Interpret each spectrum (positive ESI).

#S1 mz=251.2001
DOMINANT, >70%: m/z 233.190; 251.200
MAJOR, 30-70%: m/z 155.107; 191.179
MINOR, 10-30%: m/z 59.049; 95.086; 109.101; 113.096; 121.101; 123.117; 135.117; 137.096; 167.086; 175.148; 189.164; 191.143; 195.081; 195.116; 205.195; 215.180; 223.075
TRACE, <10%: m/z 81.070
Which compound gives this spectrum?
The ion is C16H27O2+. Elutes at 1178 s.
Peaks:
- 59.049: C3H7O+
- 81.070: C6H9+
- 95.086: C7H11+
- 109.101: C8H13+
- 113.096: C7H13O+
- 121.101: C9H13+
- 123.117: C9H15+
- 135.117: C10H15+
- 137.096: C9H13O+
- 155.107: C9H15O2+
- 175.148: C13H19+
- 189.164: C14H21+
- 191.143: C13H19O+
- 191.179: C14H23+
- 205.195: C15H25+
- 215.180: C16H23+
- 233.190: C16H25O+
- 251.200: C16H27O2+ (precursor)

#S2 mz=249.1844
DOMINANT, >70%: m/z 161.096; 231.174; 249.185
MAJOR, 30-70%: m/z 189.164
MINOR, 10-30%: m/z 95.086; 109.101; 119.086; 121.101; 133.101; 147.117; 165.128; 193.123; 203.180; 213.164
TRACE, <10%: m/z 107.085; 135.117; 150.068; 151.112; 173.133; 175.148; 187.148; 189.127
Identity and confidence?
The ion is C16H25O2+. Elutes at 1178 s.
Peaks:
- 95.086: C7H11+
- 107.085: C8H11+
- 109.101: C8H13+
- 119.086: C9H11+
- 121.101: C9H13+
- 133.101: C10H13+
- 135.117: C10H15+
- 147.117: C11H15+
- 151.112: C10H15O+
- 161.096: C11H13O+
- 165.128: C11H17O+
- 173.133: C13H17+
- 175.148: C13H19+
- 187.148: C14H19+
- 189.127: C13H17O+
- 189.164: C14H21+
- 193.123: C12H17O2+
- 203.180: C15H23+
- 213.164: C16H21+
- 231.174: C16H23O+
- 249.185: C16H25O2+ (precursor)

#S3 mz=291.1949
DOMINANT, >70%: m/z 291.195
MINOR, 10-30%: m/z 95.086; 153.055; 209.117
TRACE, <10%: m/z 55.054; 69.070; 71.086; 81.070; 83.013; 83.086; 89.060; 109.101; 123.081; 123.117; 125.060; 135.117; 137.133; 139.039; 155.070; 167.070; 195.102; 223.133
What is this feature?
The ion is C18H27O3+. Elutes at 1188 s.
Peaks:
- 55.054: C4H7+
- 69.070: C5H9+
- 71.086: C5H11+
- 81.070: C6H9+
- 83.013: C4H3O2+
- 83.086: C6H11+
- 95.086: C7H11+
- 109.101: C8H13+
- 123.081: C8H11O+
- 123.117: C9H15+
- 125.060: C7H9O2+
- 135.117: C10H15+
- 137.133: C10H17+
- 139.039: C7H7O3+
- 153.055: C8H9O3+
- 155.070: C8H11O3+
- 167.070: C9H11O3+
- 195.102: C11H15O3+
- 209.117: C12H17O3+
- 223.133: C13H19O3+
- 291.195: C18H27O3+ (precursor)

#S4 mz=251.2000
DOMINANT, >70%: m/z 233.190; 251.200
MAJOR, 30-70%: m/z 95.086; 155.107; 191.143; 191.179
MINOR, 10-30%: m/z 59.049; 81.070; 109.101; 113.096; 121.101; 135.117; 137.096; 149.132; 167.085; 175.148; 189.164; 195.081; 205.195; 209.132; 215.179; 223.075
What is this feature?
Likely formula C16H26O2 ([M+H]+, ion C16H27O2+). Elutes at 1189 s.
Ranked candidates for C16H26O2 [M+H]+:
- Sclareolide, CC1(C)CCCC2(C)C1CCC1(C)OC(=O)CC12: 0.39
- CC1CCC2C(C)(C)CCCC23CC(=O)OC13C: 0.08
- CC1CCCC2(C)C1CCC(C)C21CCC(=O)O1: 0.04
- something else: 0.49
Peaks:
- 59.049: C3H7O+
- 81.070: C6H9+
- 95.086: C7H11+
- 109.101: C8H13+
- 113.096: C7H13O+
- 121.101: C9H13+
- 135.117: C10H15+
- 137.096: C9H13O+
- 149.132: C11H17+
- 155.107: C9H15O2+
- 175.148: C13H19+
- 189.164: C14H21+
- 191.143: C13H19O+
- 191.179: C14H23+
- 205.195: C15H25+
- 215.179: C16H23+
- 233.190: C16H25O+
- 251.200: C16H27O2+ (precursor)

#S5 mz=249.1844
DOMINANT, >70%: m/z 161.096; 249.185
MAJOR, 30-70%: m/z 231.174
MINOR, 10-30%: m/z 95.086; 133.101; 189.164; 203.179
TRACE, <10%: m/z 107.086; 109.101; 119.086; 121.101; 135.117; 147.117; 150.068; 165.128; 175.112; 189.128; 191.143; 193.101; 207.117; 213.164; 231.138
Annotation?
The ion is C16H25O2+. Elutes at 1190 s.
Peaks:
- 95.086: C7H11+
- 107.086: C8H11+
- 109.101: C8H13+
- 119.086: C9H11+
- 121.101: C9H13+
- 133.101: C10H13+
- 135.117: C10H15+
- 147.117: C11H15+
- 161.096: C11H13O+
- 165.128: C11H17O+
- 175.112: C12H15O+
- 189.128: C13H17O+
- 189.164: C14H21+
- 191.143: C13H19O+
- 203.179: C15H23+
- 213.164: C16H21+
- 231.174: C16H23O+
- 249.185: C16H25O2+ (precursor)

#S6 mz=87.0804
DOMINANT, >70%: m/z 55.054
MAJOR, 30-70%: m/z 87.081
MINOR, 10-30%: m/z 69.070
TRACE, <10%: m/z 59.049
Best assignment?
Likely formula C5H10O ([M+H]+, ion C5H11O+). Elutes at 1208 s.
Ranked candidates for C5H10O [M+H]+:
- Pentanal, CCCCC=O: 0.06
- 2-Pentanone, CCCC(C)=O: 0.05
- Isovaleraldehyde, CC(C)CC=O: 0.05
- something else: 0.84
Peaks:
- 55.054: C4H7+
- 59.049: C3H7O+
- 69.070: C5H9+
- 87.081: C5H11O+ (precursor)

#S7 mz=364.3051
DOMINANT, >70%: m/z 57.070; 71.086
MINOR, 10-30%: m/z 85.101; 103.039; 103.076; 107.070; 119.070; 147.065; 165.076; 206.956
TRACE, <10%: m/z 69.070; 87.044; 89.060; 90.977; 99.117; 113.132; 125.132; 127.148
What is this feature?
Likely formula C19H38O5 ([M+NH4]+, ion C19H42NO5+). Elutes at 1212 s.
Ranked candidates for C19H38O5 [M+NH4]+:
- 2-[2-(2-tridecoxyethoxy)ethoxy]acetic acid, CCCCCCCCCCCCCOCCOCCOCC(=O)O: 0.36
- something else: 0.64
Peaks:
- 57.070: C4H9+
- 71.086: C5H11+
- 85.101: C6H13+
- 87.044: C4H7O2+
- 99.117: C7H15+
- 103.039: C4H7O3+
- 103.076: C5H11O2+
- 107.070: C4H11O3+
- 113.132: C8H17+
- 119.070: C5H11O3+
- 127.148: C9H19+
- 147.065: C6H11O4+
- 165.076: C6H13O5+

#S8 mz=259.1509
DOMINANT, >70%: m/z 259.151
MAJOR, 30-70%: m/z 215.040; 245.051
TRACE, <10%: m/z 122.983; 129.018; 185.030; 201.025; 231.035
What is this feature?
No confident match or formula. Elutes at 1224 s.

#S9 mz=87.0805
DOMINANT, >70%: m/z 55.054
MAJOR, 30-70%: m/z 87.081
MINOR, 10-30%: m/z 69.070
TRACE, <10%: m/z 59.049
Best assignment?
Likely formula C5H10O ([M+H]+, ion C5H11O+). Elutes at 1229 s.
Ranked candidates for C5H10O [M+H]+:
- Pentanal, CCCCC=O: 0.06
- 2-Pentanone, CCCC(C)=O: 0.05
- Isovaleraldehyde, CC(C)CC=O: 0.05
- something else: 0.84
Peaks:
- 55.054: C4H7+
- 69.070: C5H9+
- 87.081: C5H11O+ (precursor)

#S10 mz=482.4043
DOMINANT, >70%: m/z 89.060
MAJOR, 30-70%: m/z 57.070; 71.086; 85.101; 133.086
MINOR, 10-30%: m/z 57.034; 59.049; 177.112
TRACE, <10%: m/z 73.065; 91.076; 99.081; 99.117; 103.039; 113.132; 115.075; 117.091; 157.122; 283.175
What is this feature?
Likely formula C25H52O7 ([M+NH4]+, ion C25H56NO7+). Elutes at 1232 s.
Ranked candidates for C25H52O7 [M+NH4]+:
- CCCCCCCCCCCCCOCCOCCOCCOCCOCCOCCO: 0.30
- CC(C)CCCCCCCCCCOCCOCCOCCOCCOCCOCCO: 0.11
- something else: 0.59
Peaks:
- 57.034: C3H5O+
- 57.070: C4H9+
- 59.049: C3H7O+
- 71.086: C5H11+
- 85.101: C6H13+
- 99.081: C6H11O+
- 99.117: C7H15+
- 103.039: C4H7O3+
- 113.132: C8H17+
- 115.075: C6H11O2+
- 117.091: C6H13O2+
- 157.122: C9H17O2+
- 283.175: C12H27O7+

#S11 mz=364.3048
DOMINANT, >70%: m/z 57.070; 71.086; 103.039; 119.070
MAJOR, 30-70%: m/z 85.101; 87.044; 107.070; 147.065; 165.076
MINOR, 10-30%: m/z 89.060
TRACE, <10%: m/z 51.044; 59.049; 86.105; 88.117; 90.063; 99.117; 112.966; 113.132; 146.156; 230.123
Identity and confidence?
Likely formula C19H38O5 ([M+NH4]+, ion C19H42NO5+). Elutes at 1233 s.
Ranked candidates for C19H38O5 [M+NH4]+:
- 2-[2-(2-tridecoxyethoxy)ethoxy]acetic acid, CCCCCCCCCCCCCOCCOCCOCC(=O)O: 0.36
- something else: 0.64
Peaks:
- 57.070: C4H9+
- 59.049: C3H7O+
- 71.086: C5H11+
- 85.101: C6H13+
- 87.044: C4H7O2+
- 99.117: C7H15+
- 103.039: C4H7O3+
- 107.070: C4H11O3+
- 113.132: C8H17+
- 119.070: C5H11O3+
- 147.065: C6H11O4+
- 165.076: C6H13O5+

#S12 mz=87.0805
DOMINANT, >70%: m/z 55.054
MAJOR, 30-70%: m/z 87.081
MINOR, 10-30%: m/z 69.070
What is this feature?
Likely formula C5H10O ([M+H]+, ion C5H11O+). Elutes at 1246 s.
Ranked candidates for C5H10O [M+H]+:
- Pentanal, CCCCC=O: 0.06
- 2-Pentanone, CCCC(C)=O: 0.05
- Isovaleraldehyde, CC(C)CC=O: 0.05
- something else: 0.84
Peaks:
- 55.054: C4H7+
- 69.070: C5H9+
- 87.081: C5H11O+ (precursor)

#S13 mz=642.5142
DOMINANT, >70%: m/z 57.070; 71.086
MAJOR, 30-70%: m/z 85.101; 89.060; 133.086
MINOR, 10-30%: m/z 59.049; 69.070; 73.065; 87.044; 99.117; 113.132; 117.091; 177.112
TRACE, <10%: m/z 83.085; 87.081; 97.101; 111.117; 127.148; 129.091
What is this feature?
Likely formula C33H68O10 ([M+NH4]+, ion C33H72NO10+). Likely class: Organooxygen compounds. Elutes at 1250 s.
Ranked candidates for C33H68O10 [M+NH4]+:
- CCCCCCCCCCCCCCCOCCOCCOCCOCCOCCOCCOCCOCCOCCO: 0.30
- something else: 0.70
Peaks:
- 57.070: C4H9+
- 59.049: C3H7O+
- 69.070: C5H9+
- 71.086: C5H11+
- 73.065: C4H9O+
- 83.085: C6H11+
- 85.101: C6H13+
- 87.044: C4H7O2+
- 89.060: C4H9O2+
- 97.101: C7H13+
- 99.117: C7H15+
- 111.117: C8H15+
- 113.132: C8H17+
- 117.091: C6H13O2+
- 127.148: C9H19+
- 133.086: C6H13O3+
- 177.112: C8H17O4+

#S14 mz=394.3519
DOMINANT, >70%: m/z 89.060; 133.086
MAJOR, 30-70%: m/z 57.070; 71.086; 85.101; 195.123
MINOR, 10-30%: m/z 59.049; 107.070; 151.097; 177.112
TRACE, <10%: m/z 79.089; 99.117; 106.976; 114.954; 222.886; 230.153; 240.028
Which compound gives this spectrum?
Likely formula C21H44O5 ([M+NH4]+, ion C21H48NO5+). Elutes at 1251 s.
Ranked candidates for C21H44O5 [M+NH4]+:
- 2-[2-[2-(2-tridecoxyethoxy)ethoxy]ethoxy]ethanol, CCCCCCCCCCCCCOCCOCCOCCOCCO: 0.30
- 2-[2-[2-[2-(11-methyldodecoxy)ethoxy]ethoxy]ethoxy]ethanol, CC(C)CCCCCCCCCCOCCOCCOCCOCCO: 0.05
- something else: 0.65
Peaks:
- 57.070: C4H9+
- 59.049: C3H7O+
- 71.086: C5H11+
- 85.101: C6H13+
- 99.117: C7H15+
- 107.070: C4H11O3+
- 151.097: C6H15O4+
- 195.123: C8H19O5+

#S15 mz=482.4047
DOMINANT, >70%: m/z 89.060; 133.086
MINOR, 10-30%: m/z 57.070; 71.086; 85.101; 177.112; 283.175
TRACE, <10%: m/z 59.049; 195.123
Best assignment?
Likely formula C25H52O7 ([M+NH4]+, ion C25H56NO7+). Elutes at 1254 s.
Ranked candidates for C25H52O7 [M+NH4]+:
- CCCCCCCCCCCCCOCCOCCOCCOCCOCCOCCO: 0.30
- CC(C)CCCCCCCCCCOCCOCCOCCOCCOCCOCCO: 0.11
- something else: 0.59
Peaks:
- 57.070: C4H9+
- 71.086: C5H11+
- 85.101: C6H13+
- 283.175: C12H27O7+

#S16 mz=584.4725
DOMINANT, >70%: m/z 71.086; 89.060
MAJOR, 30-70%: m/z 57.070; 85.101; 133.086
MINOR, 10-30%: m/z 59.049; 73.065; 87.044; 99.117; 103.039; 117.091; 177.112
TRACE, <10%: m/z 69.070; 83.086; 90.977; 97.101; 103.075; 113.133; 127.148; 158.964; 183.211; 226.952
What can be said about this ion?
Likely formula C30H62O9 ([M+NH4]+, ion C30H66NO9+). Likely class: Organooxygen compounds. Elutes at 1256 s.
Ranked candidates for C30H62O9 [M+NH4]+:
- CCCCCCCCCCCCCCOCCOCCOCCOCCOCCOCCOCCOCCO: 0.50
- something else: 0.50
Peaks:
- 57.070: C4H9+
- 59.049: C3H7O+
- 69.070: C5H9+
- 71.086: C5H11+
- 73.065: C4H9O+
- 83.086: C6H11+
- 85.101: C6H13+
- 87.044: C4H7O2+
- 89.060: C4H9O2+
- 97.101: C7H13+
- 99.117: C7H15+
- 103.039: C4H7O3+
- 103.075: C5H11O2+
- 113.133: C8H17+
- 117.091: C6H13O2+
- 127.148: C9H19+
- 133.086: C6H13O3+
- 177.112: C8H17O4+
- 183.211: C13H27+

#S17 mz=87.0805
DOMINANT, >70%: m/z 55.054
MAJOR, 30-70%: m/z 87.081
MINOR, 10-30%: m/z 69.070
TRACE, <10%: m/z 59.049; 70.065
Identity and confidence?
Likely formula C5H10O ([M+H]+, ion C5H11O+). Likely class: Organooxygen compounds. Elutes at 1256 s.
Ranked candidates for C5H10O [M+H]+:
- Pentanal, CCCCC=O: 0.06
- 2-Pentanone, CCCC(C)=O: 0.05
- Isovaleraldehyde, CC(C)CC=O: 0.05
- something else: 0.84
Peaks:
- 55.054: C4H7+
- 59.049: C3H7O+
- 69.070: C5H9+
- 87.081: C5H11O+ (precursor)

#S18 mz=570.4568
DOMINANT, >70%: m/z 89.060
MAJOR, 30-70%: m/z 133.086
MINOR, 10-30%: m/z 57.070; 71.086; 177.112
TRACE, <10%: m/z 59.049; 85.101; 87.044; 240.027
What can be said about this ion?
Likely formula C29H60O9 ([M+NH4]+, ion C29H64NO9+). Likely class: Organooxygen compounds. Elutes at 1257 s.
Ranked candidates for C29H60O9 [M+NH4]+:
- CCCCCCCCCCCCCOCCOCCOCCOCCOCCOCCOCCOCCO: 0.24
- CCCCCCCCCCCC(C)OCCOCCOCCOCCOCCOCCOCCOCCO: 0.10
- CCCCCCCCCCOCCOCCOCCOCCOCCOCCOCCOCCOC(C)C: 0.05
- CC(C)CCCCCCCCCCOCCOCCOCCOCCOCCOCCOCCOCCO: 0.03
- something else: 0.58
Peaks:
- 57.070: C4H9+
- 71.086: C5H11+
- 85.101: C6H13+
- 87.044: C4H7O2+
- 89.060: C4H9O2+
- 133.086: C6H13O3+
- 177.112: C8H17O4+

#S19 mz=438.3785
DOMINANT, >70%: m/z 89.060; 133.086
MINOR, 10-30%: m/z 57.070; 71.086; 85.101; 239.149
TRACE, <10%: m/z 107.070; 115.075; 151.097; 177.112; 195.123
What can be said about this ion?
Likely formula C23H48O6 ([M+NH4]+, ion C23H52NO6+). Elutes at 1259 s.
Ranked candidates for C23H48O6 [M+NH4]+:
- 2-[2-[2-[2-(2-tridecoxyethoxy)ethoxy]ethoxy]ethoxy]ethanol, CCCCCCCCCCCCCOCCOCCOCCOCCOCCO: 0.30
- CCCCCCCCCCCC(C)OCCOCCOCCOCCOCCO (in silico): 0.07
- something else: 0.63
Peaks:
- 57.070: C4H9+
- 71.086: C5H11+
- 85.101: C6H13+
- 151.097: C6H15O4+
- 195.123: C8H19O5+
- 239.149: C10H23O6+

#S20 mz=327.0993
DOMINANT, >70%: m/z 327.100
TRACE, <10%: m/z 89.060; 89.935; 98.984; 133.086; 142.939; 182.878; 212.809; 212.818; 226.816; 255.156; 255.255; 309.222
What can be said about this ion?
Unknown. Elutes at 1259 s.

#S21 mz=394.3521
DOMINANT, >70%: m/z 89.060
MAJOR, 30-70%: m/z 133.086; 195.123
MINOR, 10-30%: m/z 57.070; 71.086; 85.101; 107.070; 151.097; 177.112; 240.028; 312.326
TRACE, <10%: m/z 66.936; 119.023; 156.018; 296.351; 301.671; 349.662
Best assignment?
Likely formula C21H44O5 ([M+NH4]+, ion C21H48NO5+). Elutes at 1262 s.
Ranked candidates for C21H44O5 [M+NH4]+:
- 2-[2-[2-(2-tridecoxyethoxy)ethoxy]ethoxy]ethanol, CCCCCCCCCCCCCOCCOCCOCCOCCO: 0.30
- 2-[2-[2-[2-(11-methyldodecoxy)ethoxy]ethoxy]ethoxy]ethanol, CC(C)CCCCCCCCCCOCCOCCOCCOCCO: 0.05
- something else: 0.65
Peaks:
- 57.070: C4H9+
- 71.086: C5H11+
- 85.101: C6H13+
- 107.070: C4H11O3+
- 151.097: C6H15O4+
- 195.123: C8H19O5+
- 312.326: C20H42NO+

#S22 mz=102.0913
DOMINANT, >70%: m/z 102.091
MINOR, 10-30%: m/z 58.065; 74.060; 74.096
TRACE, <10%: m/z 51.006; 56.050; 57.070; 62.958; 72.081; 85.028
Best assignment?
The ion is C5H12NO+. Elutes at 1267 s.
Peaks:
- 56.050: C3H6N+
- 57.070: C4H9+
- 58.065: C3H8N+
- 72.081: C4H10N+
- 74.060: C3H8NO+
- 74.096: C4H12N+
- 102.091: C5H12NO+ (precursor)

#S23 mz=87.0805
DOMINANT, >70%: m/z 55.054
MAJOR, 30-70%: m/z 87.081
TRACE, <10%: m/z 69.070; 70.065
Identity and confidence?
Likely formula C5H10O ([M+H]+, ion C5H11O+). Elutes at 1269 s.
Ranked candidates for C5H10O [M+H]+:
- Pentanal, CCCCC=O: 0.06
- 2-Pentanone, CCCC(C)=O: 0.05
- Isovaleraldehyde, CC(C)CC=O: 0.05
- something else: 0.84
Peaks:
- 55.054: C4H7+
- 69.070: C5H9+
- 87.081: C5H11O+ (precursor)

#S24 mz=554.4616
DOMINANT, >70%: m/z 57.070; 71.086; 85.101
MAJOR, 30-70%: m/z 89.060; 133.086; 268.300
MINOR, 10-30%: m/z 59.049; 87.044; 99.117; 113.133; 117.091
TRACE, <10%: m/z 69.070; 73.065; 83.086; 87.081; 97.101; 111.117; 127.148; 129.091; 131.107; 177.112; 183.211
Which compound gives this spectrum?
The ion is C29H64NO8+. Elutes at 1270 s.
Peaks:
- 57.070: C4H9+
- 59.049: C3H7O+
- 69.070: C5H9+
- 71.086: C5H11+
- 73.065: C4H9O+
- 83.086: C6H11+
- 85.101: C6H13+
- 87.044: C4H7O2+
- 87.081: C5H11O+
- 97.101: C7H13+
- 99.117: C7H15+
- 111.117: C8H15+
- 113.133: C8H17+
- 117.091: C6H13O2+
- 127.148: C9H19+
- 129.091: C7H13O2+
- 131.107: C7H15O2+
- 183.211: C13H27+
- 268.300: C18H38N+

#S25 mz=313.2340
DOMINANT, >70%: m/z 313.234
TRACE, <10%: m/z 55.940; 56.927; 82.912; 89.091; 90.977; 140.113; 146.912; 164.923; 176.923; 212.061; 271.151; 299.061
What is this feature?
Unassigned. Elutes at 1273 s.

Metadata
Mass spectrometer: Q Exactive HF
Method: LC-HRMS Q Exactive HF, positive mode
Extract: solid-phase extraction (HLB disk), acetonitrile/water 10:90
Material: river surface water
Setting: river, Luxembourg monitoring
Project: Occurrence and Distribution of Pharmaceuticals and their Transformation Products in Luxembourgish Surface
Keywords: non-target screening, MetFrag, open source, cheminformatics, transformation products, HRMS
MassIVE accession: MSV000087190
